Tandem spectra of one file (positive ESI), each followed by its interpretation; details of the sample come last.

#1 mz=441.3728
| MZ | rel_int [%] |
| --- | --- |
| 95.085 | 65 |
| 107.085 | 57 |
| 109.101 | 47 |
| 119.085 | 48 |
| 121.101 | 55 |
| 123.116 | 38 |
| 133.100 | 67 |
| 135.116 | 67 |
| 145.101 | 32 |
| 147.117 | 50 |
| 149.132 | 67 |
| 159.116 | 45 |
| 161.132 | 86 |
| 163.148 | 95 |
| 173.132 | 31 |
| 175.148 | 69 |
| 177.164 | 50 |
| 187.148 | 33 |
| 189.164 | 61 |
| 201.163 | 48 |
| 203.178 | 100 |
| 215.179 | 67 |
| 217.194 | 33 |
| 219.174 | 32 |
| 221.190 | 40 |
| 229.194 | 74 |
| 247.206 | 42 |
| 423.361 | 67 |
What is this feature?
[M+H]+ of Soyaspongenol C (C30H48O2); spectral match. CC1(C)C=CC2(C)CCC3(C)C(=CCC4C5(C)CCC(O)C(C)(CO)C5CCC43C)C2C1. RT 7.5 min.
Annotated peaks: m/z 423.361 C30H47O+; m/z 247.206 C17H27O+; m/z 229.194 C17H25+; m/z 221.190 C15H25O+; m/z 219.174 C15H23O+; m/z 217.194 C16H25+; m/z 215.179 C16H23+; m/z 203.178 C15H23+; m/z 201.163 C15H21+; m/z 189.164 C14H21+; m/z 187.148 C14H19+; m/z 177.164 C13H21+; m/z 175.148 C13H19+; m/z 173.132 C13H17+; m/z 163.148 C12H19+; m/z 161.132 C12H17+; m/z 159.116 C12H15+; m/z 149.132 C11H17+; m/z 147.117 C11H15+; m/z 145.101 C11H13+; m/z 135.116 C10H15+; m/z 133.100 C10H13+; m/z 123.116 C9H15+; m/z 121.101 C9H13+; m/z 119.085 C9H11+; m/z 109.101 C8H13+; m/z 107.085 C8H11+; m/z 95.085 C7H11+

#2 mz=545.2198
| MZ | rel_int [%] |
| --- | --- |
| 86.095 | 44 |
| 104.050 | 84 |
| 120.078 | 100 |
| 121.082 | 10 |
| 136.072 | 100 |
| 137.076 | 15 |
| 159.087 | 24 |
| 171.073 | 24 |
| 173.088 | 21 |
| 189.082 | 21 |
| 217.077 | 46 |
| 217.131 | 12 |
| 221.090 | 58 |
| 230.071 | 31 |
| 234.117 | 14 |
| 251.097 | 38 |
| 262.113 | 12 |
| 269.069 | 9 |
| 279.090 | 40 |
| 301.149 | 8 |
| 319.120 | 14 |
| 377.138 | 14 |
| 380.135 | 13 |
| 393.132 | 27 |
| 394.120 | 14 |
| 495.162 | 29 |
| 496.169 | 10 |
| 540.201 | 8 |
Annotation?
Unassigned. RT 4.1 min.

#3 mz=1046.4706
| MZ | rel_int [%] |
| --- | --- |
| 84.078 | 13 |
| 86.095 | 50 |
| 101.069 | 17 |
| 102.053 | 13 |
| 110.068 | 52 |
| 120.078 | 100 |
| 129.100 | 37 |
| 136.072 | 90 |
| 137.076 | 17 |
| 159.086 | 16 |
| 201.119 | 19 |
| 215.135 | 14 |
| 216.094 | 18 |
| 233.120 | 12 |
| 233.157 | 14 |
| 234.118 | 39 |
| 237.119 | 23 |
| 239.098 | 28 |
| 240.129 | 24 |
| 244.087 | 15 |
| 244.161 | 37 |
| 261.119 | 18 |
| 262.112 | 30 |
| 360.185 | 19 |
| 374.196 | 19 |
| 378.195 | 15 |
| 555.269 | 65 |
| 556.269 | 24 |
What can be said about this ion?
Unassigned. RT 4.6 min.

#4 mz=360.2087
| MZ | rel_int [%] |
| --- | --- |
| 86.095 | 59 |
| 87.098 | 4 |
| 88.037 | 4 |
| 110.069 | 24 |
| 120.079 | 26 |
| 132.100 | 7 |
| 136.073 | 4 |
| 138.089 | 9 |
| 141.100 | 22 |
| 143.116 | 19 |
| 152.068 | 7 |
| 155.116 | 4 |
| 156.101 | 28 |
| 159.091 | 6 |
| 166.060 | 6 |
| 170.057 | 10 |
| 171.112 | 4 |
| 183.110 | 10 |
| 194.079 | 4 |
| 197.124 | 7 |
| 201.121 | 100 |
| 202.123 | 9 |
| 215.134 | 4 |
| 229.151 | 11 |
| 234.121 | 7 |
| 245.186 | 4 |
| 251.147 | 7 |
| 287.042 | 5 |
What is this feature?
Unknown. RT 3.5 min.

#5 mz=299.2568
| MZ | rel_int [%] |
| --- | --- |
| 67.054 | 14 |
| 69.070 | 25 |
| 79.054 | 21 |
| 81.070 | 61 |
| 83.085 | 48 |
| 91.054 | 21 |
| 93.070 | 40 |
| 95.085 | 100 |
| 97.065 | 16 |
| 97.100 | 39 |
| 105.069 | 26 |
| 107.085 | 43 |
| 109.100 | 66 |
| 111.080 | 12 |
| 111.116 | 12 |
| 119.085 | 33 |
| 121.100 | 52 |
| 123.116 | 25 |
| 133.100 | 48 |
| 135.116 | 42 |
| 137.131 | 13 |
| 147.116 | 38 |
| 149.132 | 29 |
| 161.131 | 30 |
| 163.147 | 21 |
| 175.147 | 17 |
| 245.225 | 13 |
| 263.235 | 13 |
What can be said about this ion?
Composition C18H35O3+; not identified further. RT 6.9 min.
Annotated peaks: m/z 263.235 C18H31O+; m/z 245.225 C18H29+; m/z 163.147 C12H19+; m/z 161.131 C12H17+; m/z 149.132 C11H17+; m/z 147.116 C11H15+; m/z 137.131 C10H17+; m/z 135.116 C10H15+; m/z 133.100 C10H13+; m/z 123.116 C9H15+; m/z 121.100 C9H13+; m/z 119.085 C9H11+; m/z 111.116 C8H15+; m/z 111.080 C7H11O+; m/z 109.100 C8H13+; m/z 107.085 C8H11+; m/z 105.069 C8H9+; m/z 97.100 C7H13+; m/z 97.065 C6H9O+; m/z 95.085 C7H11+; m/z 93.070 C7H9+; m/z 91.054 C7H7+; m/z 83.085 C6H11+; m/z 81.070 C6H9+; m/z 79.054 C6H7+; m/z 69.070 C5H9+; m/z 67.054 C5H7+

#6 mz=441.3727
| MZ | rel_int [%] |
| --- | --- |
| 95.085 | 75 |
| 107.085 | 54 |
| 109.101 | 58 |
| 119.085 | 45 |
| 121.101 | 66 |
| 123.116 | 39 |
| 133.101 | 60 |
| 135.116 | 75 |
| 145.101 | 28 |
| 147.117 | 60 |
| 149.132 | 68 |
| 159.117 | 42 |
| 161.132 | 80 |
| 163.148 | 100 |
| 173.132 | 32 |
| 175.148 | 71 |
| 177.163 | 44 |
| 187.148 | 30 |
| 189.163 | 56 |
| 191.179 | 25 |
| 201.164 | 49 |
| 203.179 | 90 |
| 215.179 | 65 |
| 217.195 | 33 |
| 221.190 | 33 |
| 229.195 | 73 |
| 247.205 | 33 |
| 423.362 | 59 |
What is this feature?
Putatively Soyaspongenol C (C30H48O2, [M+H]+): CC1(C)C=CC2(C)CCC3(C)C(=CCC4C5(C)CCC(O)C(C)(CO)C5CCC43C)C2C1. RT 7.5 min.
Annotated peaks: m/z 423.362 C30H47O+; m/z 247.205 C17H27O+; m/z 229.195 C17H25+; m/z 221.190 C15H25O+; m/z 217.195 C16H25+; m/z 215.179 C16H23+; m/z 203.179 C15H23+; m/z 201.164 C15H21+; m/z 191.179 C14H23+; m/z 189.163 C14H21+; m/z 187.148 C14H19+; m/z 177.163 C13H21+; m/z 175.148 C13H19+; m/z 173.132 C13H17+; m/z 163.148 C12H19+; m/z 161.132 C12H17+; m/z 159.117 C12H15+; m/z 149.132 C11H17+; m/z 147.117 C11H15+; m/z 145.101 C11H13+; m/z 135.116 C10H15+; m/z 133.101 C10H13+; m/z 123.116 C9H15+; m/z 121.101 C9H13+; m/z 119.085 C9H11+; m/z 109.101 C8H13+; m/z 107.085 C8H11+; m/z 95.085 C7H11+

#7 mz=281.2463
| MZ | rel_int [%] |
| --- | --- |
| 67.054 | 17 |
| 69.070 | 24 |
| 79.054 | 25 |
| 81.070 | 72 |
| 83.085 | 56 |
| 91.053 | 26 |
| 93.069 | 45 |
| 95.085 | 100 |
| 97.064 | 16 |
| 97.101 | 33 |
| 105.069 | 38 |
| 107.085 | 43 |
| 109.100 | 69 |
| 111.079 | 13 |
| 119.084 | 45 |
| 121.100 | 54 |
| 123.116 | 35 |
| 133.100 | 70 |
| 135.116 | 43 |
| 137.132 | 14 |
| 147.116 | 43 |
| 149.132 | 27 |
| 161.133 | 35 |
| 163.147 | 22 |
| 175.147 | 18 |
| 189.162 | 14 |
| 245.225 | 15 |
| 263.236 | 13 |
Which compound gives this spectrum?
Composition C18H33O2+; not identified further. Class: Fatty Acyls. RT 6.9 min.
Annotated peaks: m/z 263.236 C18H31O+; m/z 245.225 C18H29+; m/z 163.147 C12H19+; m/z 149.132 C11H17+; m/z 147.116 C11H15+; m/z 137.132 C10H17+; m/z 135.116 C10H15+; m/z 133.100 C10H13+; m/z 123.116 C9H15+; m/z 121.100 C9H13+; m/z 119.084 C9H11+; m/z 111.079 C7H11O+; m/z 109.100 C8H13+; m/z 107.085 C8H11+; m/z 105.069 C8H9+; m/z 97.101 C7H13+; m/z 97.064 C6H9O+; m/z 95.085 C7H11+; m/z 93.069 C7H9+; m/z 91.053 C7H7+; m/z 83.085 C6H11+; m/z 81.070 C6H9+; m/z 79.054 C6H7+; m/z 69.070 C5H9+; m/z 67.054 C5H7+

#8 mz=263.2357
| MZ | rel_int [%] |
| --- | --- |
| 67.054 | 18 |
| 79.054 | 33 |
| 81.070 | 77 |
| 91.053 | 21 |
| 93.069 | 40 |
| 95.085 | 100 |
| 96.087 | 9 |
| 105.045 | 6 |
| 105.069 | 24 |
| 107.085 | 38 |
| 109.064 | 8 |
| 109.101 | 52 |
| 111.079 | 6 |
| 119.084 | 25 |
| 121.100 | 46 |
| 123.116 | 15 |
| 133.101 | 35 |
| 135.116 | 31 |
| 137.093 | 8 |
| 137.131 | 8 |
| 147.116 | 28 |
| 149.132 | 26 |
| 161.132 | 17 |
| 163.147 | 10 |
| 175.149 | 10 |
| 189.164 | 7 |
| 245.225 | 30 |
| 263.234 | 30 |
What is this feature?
Composition C18H31O+; not identified further. Class: Fatty Acyls. RT 6.9 min.
Annotated peaks: m/z 263.234 precursor; m/z 245.225 C18H29+; m/z 189.164 C14H21+; m/z 175.149 C13H19+; m/z 163.147 C12H19+; m/z 161.132 C12H17+; m/z 149.132 C11H17+; m/z 147.116 C11H15+; m/z 137.131 C10H17+; m/z 135.116 C10H15+; m/z 133.101 C10H13+; m/z 123.116 C9H15+; m/z 121.100 C9H13+; m/z 119.084 C9H11+; m/z 111.079 C7H11O+; m/z 109.101 C8H13+; m/z 109.064 C7H9O+; m/z 107.085 C8H11+; m/z 105.069 C8H9+; m/z 95.085 C7H11+; m/z 93.069 C7H9+; m/z 91.053 C7H7+; m/z 81.070 C6H9+; m/z 79.054 C6H7+; m/z 67.054 C5H7+

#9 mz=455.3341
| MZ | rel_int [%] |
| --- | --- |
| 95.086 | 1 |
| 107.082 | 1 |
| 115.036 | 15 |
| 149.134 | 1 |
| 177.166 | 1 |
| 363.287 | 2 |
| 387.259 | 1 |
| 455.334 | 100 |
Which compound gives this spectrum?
Likely formula C24H48O6 ([M+Na]+, ion C24H48NaO6+). RT 7.5 min.
Annotated peaks: m/z 455.334 precursor; m/z 115.036 C3H8NaO3+

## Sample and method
Source: Mus musculus
Acquired on: maXis
Study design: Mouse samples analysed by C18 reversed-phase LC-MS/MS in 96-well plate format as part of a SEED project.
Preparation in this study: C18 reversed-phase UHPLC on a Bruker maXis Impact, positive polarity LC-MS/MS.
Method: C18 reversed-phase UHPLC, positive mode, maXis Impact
Study: SEED - select analysis files
Keywords: SEED
MassIVE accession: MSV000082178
